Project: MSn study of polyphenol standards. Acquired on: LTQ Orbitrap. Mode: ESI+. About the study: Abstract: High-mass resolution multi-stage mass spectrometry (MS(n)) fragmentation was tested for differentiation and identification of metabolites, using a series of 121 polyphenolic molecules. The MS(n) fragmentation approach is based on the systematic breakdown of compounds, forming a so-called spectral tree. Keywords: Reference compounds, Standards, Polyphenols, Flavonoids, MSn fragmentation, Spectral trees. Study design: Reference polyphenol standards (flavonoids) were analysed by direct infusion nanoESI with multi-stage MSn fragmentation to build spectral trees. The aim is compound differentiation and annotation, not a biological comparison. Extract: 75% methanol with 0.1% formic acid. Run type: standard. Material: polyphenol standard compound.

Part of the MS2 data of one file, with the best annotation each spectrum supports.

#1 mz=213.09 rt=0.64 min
strong (>30%): 153.0685 [C12H9+ (loss of C2H4O2)] 181.0632 [C13H9O+ (loss of CH4O)] 185.0945 [C13H13O+ (loss of CO)] 198.0659
medium (5-30%): 107.0480 167.0841 [C13H11+ (loss of CH2O2)] 170.0711 182.0710 195.0788 [C14H11O+ (loss of H2O)]
weak (<5%): 105.0688 155.0841 [C12H11+ (loss of C2H2O2)] 157.0997 183.0790 [C13H11O+ (loss of CH2O)] 213.0892 [precursor]
-> Level 2: Kawain | C14H14O3 | [M+H-H2O]+ | COC1=CC(=O)OC(C=Cc2ccccc2)C1

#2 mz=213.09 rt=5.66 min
strong (>30%): 153.0685 [C12H9+ (loss of C2H4O2)] 181.0632 [C13H9O+ (loss of CH4O)] 185.0945 [C13H13O+ (loss of CO)] 198.0658
medium (5-30%): 107.0480 167.0839 [C13H11+ (loss of CH2O2)] 170.0711 182.0710 195.0787 [C14H11O+ (loss of H2O)]
weak (<5%): 105.0687 155.0840 [C12H11+ (loss of C2H2O2)] 157.0997 213.0889 [precursor]
-> Neutral formula C14H14O3 ([M+H-H2O]+); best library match Kawain, SMILES COC1=CC(=O)OC(C=Cc2ccccc2)C1.

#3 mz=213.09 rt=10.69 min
strong (>30%): 153.0685 [C12H9+ (loss of C2H4O2)] 181.0632 [C13H9O+ (loss of CH4O)] 185.0945 [C13H13O+ (loss of CO)] 198.0658
medium (5-30%): 107.0480 167.0840 [C13H11+ (loss of CH2O2)] 170.0711 182.0710 195.0787 [C14H11O+ (loss of H2O)]
weak (<5%): 105.0688 155.0841 [C12H11+ (loss of C2H2O2)] 157.0997 183.0788 [C13H11O+ (loss of CH2O)] 213.0892 [precursor]
-> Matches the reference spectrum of Kawain. Formula C14H14O3, ion [M+H-H2O]+, structure COC1=CC(=O)OC(C=Cc2ccccc2)C1.
